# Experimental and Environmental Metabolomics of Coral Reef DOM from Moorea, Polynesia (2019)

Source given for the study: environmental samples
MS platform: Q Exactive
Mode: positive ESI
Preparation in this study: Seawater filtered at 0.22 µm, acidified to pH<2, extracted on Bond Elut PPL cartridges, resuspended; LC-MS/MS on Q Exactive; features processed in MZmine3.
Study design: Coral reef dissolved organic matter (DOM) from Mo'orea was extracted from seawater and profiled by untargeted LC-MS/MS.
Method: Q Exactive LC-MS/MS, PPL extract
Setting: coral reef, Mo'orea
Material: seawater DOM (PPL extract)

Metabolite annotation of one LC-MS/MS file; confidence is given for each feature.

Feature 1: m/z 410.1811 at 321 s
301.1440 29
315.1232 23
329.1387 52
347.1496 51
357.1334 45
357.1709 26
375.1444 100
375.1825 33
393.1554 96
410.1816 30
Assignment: Ion formula C20H28NO8+; adduct and structure open. Estimated probability 1.00.
Peak assignments: 301.1440 C18H21O4+ | 315.1232 C18H19O5+ loss of C2H9NO3 | 329.1387 C19H21O5+ loss of CH7NO3 | 347.1496 C19H23O6+ loss of CH5NO2 | 357.1334 C20H21O6+ loss of 2 H2O + NH3 | 375.1444 C20H23O7+ loss of H2O + NH3 | 393.1554 C20H25O8+ loss of NH3 | 410.1816 C20H28NO8+ precursor

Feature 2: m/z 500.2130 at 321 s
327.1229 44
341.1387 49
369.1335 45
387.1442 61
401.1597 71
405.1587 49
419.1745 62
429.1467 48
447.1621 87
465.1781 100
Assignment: Ion formula C23H34NO11+; adduct and structure open. Estimated probability 1.00.
Peak assignments: 341.1387 C20H21O5+ | 369.1335 C21H21O6+ | 387.1442 C21H23O7+ | 401.1597 C22H25O7+ loss of CH9NO4 | 465.1781 C23H29O10+ loss of H2O + NH3

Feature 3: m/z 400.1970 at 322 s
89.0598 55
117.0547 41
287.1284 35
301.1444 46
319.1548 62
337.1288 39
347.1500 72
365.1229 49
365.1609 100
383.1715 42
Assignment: C19H30NO8+; most likely C19H26O8 as [M+NH4]+. No structure assigned. Estimated probability 0.99.
Peak assignments: 89.0598 C4H9O2+ | 117.0547 C5H9O3+ | 287.1284 C17H19O4+ | 301.1444 C18H21O4+ loss of CH9NO4 | 319.1548 C18H23O5+ loss of CH7NO3 | 337.1288 C17H21O7+ loss of C2H9NO | 347.1500 C19H23O6+ loss of 2 H2O + NH3 | 365.1609 C19H25O7+ loss of H2O + NH3 | 383.1715 C19H27O8+ loss of NH3

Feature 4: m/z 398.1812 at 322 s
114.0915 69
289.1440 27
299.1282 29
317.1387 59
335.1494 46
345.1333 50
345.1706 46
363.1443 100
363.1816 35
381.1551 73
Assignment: Ion formula C19H28NO8+; adduct and structure open. Estimated probability 1.00.
Peak assignments: 289.1440 C17H21O4+ | 299.1282 C18H19O4+ loss of CH9NO4 | 317.1387 C18H21O5+ loss of CH7NO3 | 335.1494 C18H23O6+ loss of CH5NO2 | 345.1333 C19H21O6+ loss of 2 H2O + NH3 | 363.1443 C19H23O7+ loss of H2O + NH3 | 381.1551 C19H25O8+ loss of NH3

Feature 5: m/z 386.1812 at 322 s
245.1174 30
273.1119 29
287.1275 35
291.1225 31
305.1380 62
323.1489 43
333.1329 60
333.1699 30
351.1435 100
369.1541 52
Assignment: C18H28NO8+; most likely C18H24O8 as [M+NH4]+. No structure assigned. Estimated probability 0.98.
Peak assignments: 245.1174 C15H17O3+ | 273.1119 C16H17O4+ | 287.1275 C17H19O4+ loss of CH9NO4 | 291.1225 C16H19O5+ loss of C2H9NO3 | 305.1380 C17H21O5+ loss of CH7NO3 | 323.1489 C17H23O6+ loss of CH5NO2 | 333.1329 C18H21O6+ loss of 2 H2O + NH3 | 351.1435 C18H23O7+ loss of H2O + NH3 | 369.1541 C18H25O8+ loss of NH3

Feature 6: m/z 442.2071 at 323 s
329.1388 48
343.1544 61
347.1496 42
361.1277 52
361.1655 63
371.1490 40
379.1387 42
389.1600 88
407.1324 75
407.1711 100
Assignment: C21H32NO9+; most likely C21H28O9 as [M+NH4]+. No structure assigned. Estimated probability 0.98.
Peak assignments: 329.1388 C19H21O5+ | 343.1544 C20H23O5+ loss of CH9NO4 | 347.1496 C19H23O6+ loss of C2H9NO3 | 361.1277 C19H21O7+ loss of C2H11NO2 | 361.1655 C20H25O6+ loss of CH7NO3 | 371.1490 C21H23O6+ loss of H9NO3 | 379.1387 C19H23O8+ loss of C2H9NO | 389.1600 C21H25O7+ loss of 2 H2O + NH3 | 407.1711 C21H27O8+ loss of H2O + NH3

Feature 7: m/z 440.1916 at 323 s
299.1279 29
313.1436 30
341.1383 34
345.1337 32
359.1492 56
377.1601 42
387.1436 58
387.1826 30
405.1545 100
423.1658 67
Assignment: C21H30NO9+; most likely C21H26O9 as [M+NH4]+. No structure assigned. Estimated probability 0.99.
Peak assignments: 299.1279 C18H19O4+ | 313.1436 C19H21O4+ | 341.1383 C20H21O5+ loss of CH9NO4 | 345.1337 C19H21O6+ loss of C2H9NO3 | 359.1492 C20H23O6+ loss of CH7NO3 | 377.1601 C20H25O7+ loss of CH5NO2 | 387.1436 C21H23O7+ loss of 2 H2O + NH3 | 405.1545 C21H25O8+ loss of H2O + NH3 | 423.1658 C21H27O9+ loss of NH3

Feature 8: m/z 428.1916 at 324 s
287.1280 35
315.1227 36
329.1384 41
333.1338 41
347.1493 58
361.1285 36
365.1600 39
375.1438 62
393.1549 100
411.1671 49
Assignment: C20H30NO9+; most likely C20H26O9 as [M+NH4]+. No structure assigned. Estimated probability 1.00.
Peak assignments: 287.1280 C17H19O4+ | 315.1227 C18H19O5+ | 329.1384 C19H21O5+ loss of CH9NO4 | 333.1338 C18H21O6+ loss of C2H9NO3 | 347.1493 C19H23O6+ loss of CH7NO3 | 361.1285 C19H21O7+ loss of CH9NO2 | 365.1600 C19H25O7+ loss of CH5NO2 | 375.1438 C20H23O7+ loss of 2 H2O + NH3 | 393.1549 C20H25O8+ loss of H2O + NH3 | 411.1671 C20H27O9+ loss of NH3

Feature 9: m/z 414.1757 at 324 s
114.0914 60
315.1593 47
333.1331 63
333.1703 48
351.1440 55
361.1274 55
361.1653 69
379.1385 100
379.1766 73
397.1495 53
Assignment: Ion formula C19H28NO9+; adduct and structure open. Estimated probability 1.00.
Peak assignments: 333.1331 C18H21O6+ loss of CH7NO3 | 351.1440 C18H23O7+ loss of CH5NO2 | 361.1274 C19H21O7+ loss of 2 H2O + NH3 | 379.1385 C19H23O8+ loss of H2O + NH3 | 397.1495 C19H25O9+ loss of NH3

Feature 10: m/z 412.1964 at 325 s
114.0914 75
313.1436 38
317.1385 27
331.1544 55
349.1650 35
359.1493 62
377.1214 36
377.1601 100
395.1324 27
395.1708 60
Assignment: Ion formula C20H30NO8+; adduct and structure open. Estimated probability 1.00.
Peak assignments: 313.1436 C19H21O4+ loss of CH9NO4 | 317.1385 C18H21O5+ loss of C2H9NO3 | 331.1544 C19H23O5+ loss of CH7NO3 | 349.1650 C19H25O6+ loss of CH5NO2 | 359.1493 C20H23O6+ loss of 2 H2O + NH3 | 377.1601 C20H25O7+ loss of H2O + NH3 | 395.1708 C20H27O8+ loss of NH3

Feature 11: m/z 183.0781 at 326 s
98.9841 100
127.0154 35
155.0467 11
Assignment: C6H15O4P, seen as [M+H]+; assigned to Triethyl phosphate, CCOP(=O)(OCC)OCC. Likely class: Organic phosphoric acids and derivatives. Estimated probability 0.98.
Peak assignments: 98.9841 H4O4P+ loss of C6H12 | 127.0154 C2H8O4P+ loss of C4H8 | 155.0467 C4H12O4P+ loss of C2H4
Possible structures for C6H15O4P [M+H]+ (probability): Triethyl phosphate, CCOP(=O)(OCC)OCC, p=0.98 | other, p=0.02

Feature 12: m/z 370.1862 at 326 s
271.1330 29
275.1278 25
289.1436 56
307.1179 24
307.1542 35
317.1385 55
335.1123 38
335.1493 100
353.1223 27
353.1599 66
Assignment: C18H28NO7+; most likely C18H24O7 as [M+NH4]+. No structure assigned. Estimated probability 0.98.
Peak assignments: 271.1330 C17H19O3+ loss of CH9NO4 | 275.1278 C16H19O4+ loss of C2H9NO3 | 289.1436 C17H21O4+ loss of CH7NO3 | 307.1179 C16H19O6+ loss of C2H9NO | 307.1542 C17H23O5+ loss of CH5NO2 | 317.1385 C18H21O5+ loss of 2 H2O + NH3 | 335.1493 C18H23O6+ loss of H2O + NH3 | 353.1599 C18H25O7+ loss of NH3

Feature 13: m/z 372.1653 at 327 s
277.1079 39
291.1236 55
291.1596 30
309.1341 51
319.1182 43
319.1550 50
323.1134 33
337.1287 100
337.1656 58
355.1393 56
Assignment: C17H26NO8+; most likely C17H22O8 as [M+NH4]+. No structure assigned. Estimated probability 0.98.
Peak assignments: 277.1079 C15H17O5+ loss of C2H9NO3 | 291.1236 C16H19O5+ loss of CH7NO3 | 309.1341 C16H21O6+ loss of CH5NO2 | 319.1182 C17H19O6+ loss of 2 H2O + NH3 | 323.1134 C16H19O7+ loss of CH7NO | 337.1287 C17H21O7+ loss of H2O + NH3 | 355.1393 C17H23O8+ loss of NH3

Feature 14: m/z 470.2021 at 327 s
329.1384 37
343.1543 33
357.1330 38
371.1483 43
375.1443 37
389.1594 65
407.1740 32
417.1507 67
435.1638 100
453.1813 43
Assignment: C22H32NO10+; most likely C22H28O10 as [M+NH4]+. No structure assigned. Estimated probability 0.94.
Peak assignments: 329.1384 C19H21O5+ | 343.1543 C20H23O5+ | 357.1330 C20H21O6+ | 371.1483 C21H23O6+ loss of CH9NO4 | 375.1443 C20H23O7+ loss of C2H9NO3 | 389.1594 C21H25O7+ loss of CH7NO3 | 435.1638 C22H27O9+ loss of H2O + NH3

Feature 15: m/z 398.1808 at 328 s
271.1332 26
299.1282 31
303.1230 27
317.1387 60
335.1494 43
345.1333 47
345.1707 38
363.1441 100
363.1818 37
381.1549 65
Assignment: C19H28NO8+; most likely C19H24O8 as [M+NH4]+. No structure assigned. Estimated probability 0.98.
Peak assignments: 271.1332 C17H19O3+ | 299.1282 C18H19O4+ loss of CH9NO4 | 303.1230 C17H19O5+ loss of C2H9NO3 | 317.1387 C18H21O5+ loss of CH7NO3 | 335.1494 C18H23O6+ loss of CH5NO2 | 345.1333 C19H21O6+ loss of 2 H2O + NH3 | 363.1441 C19H23O7+ loss of H2O + NH3 | 381.1549 C19H25O8+ loss of NH3

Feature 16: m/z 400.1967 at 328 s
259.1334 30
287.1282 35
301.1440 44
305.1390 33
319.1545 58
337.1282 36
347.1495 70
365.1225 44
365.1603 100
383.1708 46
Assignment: C19H30NO8+; most likely C19H26O8 as [M+NH4]+. No structure assigned. Estimated probability 0.95.
Peak assignments: 259.1334 C16H19O3+ | 287.1282 C17H19O4+ | 301.1440 C18H21O4+ loss of CH9NO4 | 305.1390 C17H21O5+ loss of C2H9NO3 | 319.1545 C18H23O5+ loss of CH7NO3 | 337.1282 C17H21O7+ loss of C2H9NO | 347.1495 C19H23O6+ loss of 2 H2O + NH3 | 365.1603 C19H25O7+ loss of H2O + NH3 | 383.1708 C19H27O8+ loss of NH3

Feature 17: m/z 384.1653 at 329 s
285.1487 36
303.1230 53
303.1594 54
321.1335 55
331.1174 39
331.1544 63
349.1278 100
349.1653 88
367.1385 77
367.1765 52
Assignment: C18H26NO8+; most likely C18H22O8 as [M+NH4]+. No structure assigned. Estimated probability 0.98.
Peak assignments: 303.1230 C17H19O5+ loss of CH7NO3 | 321.1335 C17H21O6+ loss of CH5NO2 | 331.1174 C18H19O6+ loss of 2 H2O + NH3 | 349.1278 C18H21O7+ loss of H2O + NH3 | 367.1385 C18H23O8+ loss of NH3

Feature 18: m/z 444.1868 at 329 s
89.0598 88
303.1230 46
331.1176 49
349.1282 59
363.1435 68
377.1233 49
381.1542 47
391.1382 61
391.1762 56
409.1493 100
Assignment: C20H30NO10+; most likely C20H26O10 as [M+NH4]+. No structure assigned. Estimated probability 0.98.
Peak assignments: 89.0598 C4H9O2+ | 303.1230 C17H19O5+ | 331.1176 C18H19O6+ | 349.1282 C18H21O7+ loss of C2H9NO3 | 363.1435 C19H23O7+ loss of CH7NO3 | 377.1233 C19H21O8+ loss of CH9NO2 | 381.1542 C19H25O8+ loss of CH5NO2 | 391.1382 C20H23O8+ loss of 2 H2O + NH3 | 409.1493 C20H25O9+ loss of H2O + NH3

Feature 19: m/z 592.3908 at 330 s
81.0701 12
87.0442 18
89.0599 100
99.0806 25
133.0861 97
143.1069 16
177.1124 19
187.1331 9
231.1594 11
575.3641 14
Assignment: C26H58NO13+; most likely C26H54O13 as [M+NH4]+. No structure assigned. Estimated probability 0.99.
Peak assignments: 81.0701 C6H9+ | 87.0442 C4H7O2+ | 89.0599 C4H9O2+ | 99.0806 C6H11O+ | 133.0861 C6H13O3+ | 143.1069 C8H15O2+ | 177.1124 C8H17O4+ | 187.1331 C10H19O3+ | 231.1594 C12H23O4+ | 575.3641 C26H55O13+ loss of NH3

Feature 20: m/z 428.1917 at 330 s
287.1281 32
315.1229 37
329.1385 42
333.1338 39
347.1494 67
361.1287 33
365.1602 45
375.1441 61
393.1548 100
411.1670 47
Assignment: C20H30NO9+; most likely C20H26O9 as [M+NH4]+. No structure assigned. Estimated probability 1.00.
Peak assignments: 287.1281 C17H19O4+ | 315.1229 C18H19O5+ | 329.1385 C19H21O5+ loss of CH9NO4 | 333.1338 C18H21O6+ loss of C2H9NO3 | 347.1494 C19H23O6+ loss of CH7NO3 | 361.1287 C19H21O7+ loss of CH9NO2 | 365.1602 C19H25O7+ loss of CH5NO2 | 375.1441 C20H23O7+ loss of 2 H2O + NH3 | 393.1548 C20H25O8+ loss of H2O + NH3 | 411.1670 C20H27O9+ loss of NH3

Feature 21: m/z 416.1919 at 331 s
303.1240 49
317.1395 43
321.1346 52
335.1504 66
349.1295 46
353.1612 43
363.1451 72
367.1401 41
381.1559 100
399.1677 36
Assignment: C19H30NO9+; most likely C19H26O9 as [M+NH4]+. No structure assigned. Estimated probability 0.96.
Peak assignments: 303.1240 C17H19O5+ | 317.1395 C18H21O5+ loss of CH9NO4 | 321.1346 C17H21O6+ loss of C2H9NO3 | 335.1504 C18H23O6+ loss of CH7NO3 | 349.1295 C18H21O7+ loss of CH9NO2 | 353.1612 C18H25O7+ loss of CH5NO2 | 363.1451 C19H23O7+ loss of 2 H2O + NH3 | 367.1401 C18H23O8+ loss of CH7NO | 381.1559 C19H25O8+ loss of H2O + NH3

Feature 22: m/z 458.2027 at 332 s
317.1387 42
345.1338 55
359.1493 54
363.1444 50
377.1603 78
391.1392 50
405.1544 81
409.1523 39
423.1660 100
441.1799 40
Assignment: C21H32NO10+; most likely C21H28O10 as [M+NH4]+. No structure assigned. Estimated probability 0.98.
Peak assignments: 317.1387 C18H21O5+ | 345.1338 C19H21O6+ | 359.1493 C20H23O6+ loss of CH9NO4 | 363.1444 C19H23O7+ loss of C2H9NO3 | 377.1603 C20H25O7+ loss of CH7NO3 | 391.1392 C20H23O8+ loss of CH9NO2 | 405.1544 C21H25O8+ loss of 2 H2O + NH3 | 423.1660 C21H27O9+ loss of H2O + NH3

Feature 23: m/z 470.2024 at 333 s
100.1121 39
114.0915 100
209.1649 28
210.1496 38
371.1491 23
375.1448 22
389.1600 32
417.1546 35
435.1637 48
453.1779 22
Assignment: Ion formula probably C22H32NO10+. Estimated probability 0.75.
Peak assignments: 210.1496 C12H20NO2+ | 371.1491 C21H23O6+ loss of CH9NO4 | 375.1448 C20H23O7+ loss of C2H9NO3 | 389.1600 C21H25O7+ loss of CH7NO3 | 417.1546 C22H25O8+ loss of 2 H2O + NH3 | 435.1637 C22H27O9+ loss of H2O + NH3 | 453.1779 C22H29O10+ loss of NH3

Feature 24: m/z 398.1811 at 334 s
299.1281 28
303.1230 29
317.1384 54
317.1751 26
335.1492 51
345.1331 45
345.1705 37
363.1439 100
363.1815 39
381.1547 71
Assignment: C19H28NO8+; most likely C19H24O8 as [M+NH4]+. No structure assigned. Estimated probability 0.99.
Peak assignments: 299.1281 C18H19O4+ loss of CH9NO4 | 303.1230 C17H19O5+ loss of C2H9NO3 | 317.1384 C18H21O5+ loss of CH7NO3 | 335.1492 C18H23O6+ loss of CH5NO2 | 345.1331 C19H21O6+ loss of 2 H2O + NH3 | 363.1439 C19H23O7+ loss of H2O + NH3 | 381.1547 C19H25O8+ loss of NH3

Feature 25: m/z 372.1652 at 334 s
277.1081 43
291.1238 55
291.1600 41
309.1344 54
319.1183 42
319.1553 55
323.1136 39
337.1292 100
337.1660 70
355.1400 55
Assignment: C17H26NO8+; most likely C17H22O8 as [M+NH4]+. No structure assigned. Estimated probability 0.98.
Peak assignments: 277.1081 C15H17O5+ loss of C2H9NO3 | 291.1238 C16H19O5+ loss of CH7NO3 | 309.1344 C16H21O6+ loss of CH5NO2 | 319.1183 C17H19O6+ loss of 2 H2O + NH3 | 323.1136 C16H19O7+ loss of CH7NO | 337.1292 C17H21O7+ loss of H2O + NH3 | 355.1400 C17H23O8+ loss of NH3

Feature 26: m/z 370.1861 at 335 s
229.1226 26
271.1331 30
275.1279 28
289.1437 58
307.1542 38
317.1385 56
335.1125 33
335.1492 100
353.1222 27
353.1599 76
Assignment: C18H28NO7+; most likely C18H24O7 as [M+NH4]+. No structure assigned. Estimated probability 0.98.
Peak assignments: 229.1226 C15H17O2+ | 271.1331 C17H19O3+ loss of CH9NO4 | 275.1279 C16H19O4+ loss of C2H9NO3 | 289.1437 C17H21O4+ loss of CH7NO3 | 307.1542 C17H23O5+ loss of CH5NO2 | 317.1385 C18H21O5+ loss of 2 H2O + NH3 | 335.1492 C18H23O6+ loss of H2O + NH3 | 353.1599 C18H25O7+ loss of NH3

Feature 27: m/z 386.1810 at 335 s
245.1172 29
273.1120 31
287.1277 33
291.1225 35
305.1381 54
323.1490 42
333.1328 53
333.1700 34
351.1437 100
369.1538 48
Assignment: C18H28NO8+; most likely C18H24O8 as [M+NH4]+. No structure assigned. Estimated probability 0.98.
Peak assignments: 245.1172 C15H17O3+ | 273.1120 C16H17O4+ | 287.1277 C17H19O4+ loss of CH9NO4 | 291.1225 C16H19O5+ loss of C2H9NO3 | 305.1381 C17H21O5+ loss of CH7NO3 | 323.1490 C17H23O6+ loss of CH5NO2 | 333.1328 C18H21O6+ loss of 2 H2O + NH3 | 351.1437 C18H23O7+ loss of H2O + NH3 | 369.1538 C18H25O8+ loss of NH3

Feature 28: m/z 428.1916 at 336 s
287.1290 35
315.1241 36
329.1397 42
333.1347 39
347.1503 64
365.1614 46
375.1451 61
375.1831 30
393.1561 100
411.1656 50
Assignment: C20H30NO9+; most likely C20H26O9 as [M+NH4]+. No structure assigned. Estimated probability 1.00.
Peak assignments: 287.1290 C17H19O4+ | 315.1241 C18H19O5+ | 329.1397 C19H21O5+ loss of CH9NO4 | 333.1347 C18H21O6+ loss of C2H9NO3 | 347.1503 C19H23O6+ loss of CH7NO3 | 365.1614 C19H25O7+ loss of CH5NO2 | 375.1451 C20H23O7+ loss of 2 H2O + NH3 | 393.1561 C20H25O8+ loss of H2O + NH3 | 411.1656 C20H27O9+ loss of NH3

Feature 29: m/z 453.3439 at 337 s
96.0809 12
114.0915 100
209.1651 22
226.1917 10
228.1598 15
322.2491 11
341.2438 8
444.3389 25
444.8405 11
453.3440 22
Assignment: Ion formula C24H45N4O4+; adduct and structure open. Estimated probability 0.96.
Peak assignments: 96.0809 C6H10N+ | 114.0915 C6H12NO+ | 209.1651 C12H21N2O+ | 226.1917 C12H24N3O+ | 228.1598 C12H22NO3+ | 322.2491 C18H32N3O2+ | 341.2438 C18H33N2O4+ | 453.3440 C24H45N4O4+ precursor

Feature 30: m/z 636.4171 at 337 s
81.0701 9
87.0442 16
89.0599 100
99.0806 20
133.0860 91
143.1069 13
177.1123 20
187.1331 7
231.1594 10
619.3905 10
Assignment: C28H62NO14+; most likely C28H58O14 as [M+NH4]+. No structure assigned. Estimated probability 0.99.
Peak assignments: 81.0701 C6H9+ | 87.0442 C4H7O2+ | 89.0599 C4H9O2+ | 99.0806 C6H11O+ | 133.0860 C6H13O3+ | 143.1069 C8H15O2+ | 177.1123 C8H17O4+ | 187.1331 C10H19O3+ | 231.1594 C12H23O4+ | 619.3905 C28H59O14+ loss of NH3
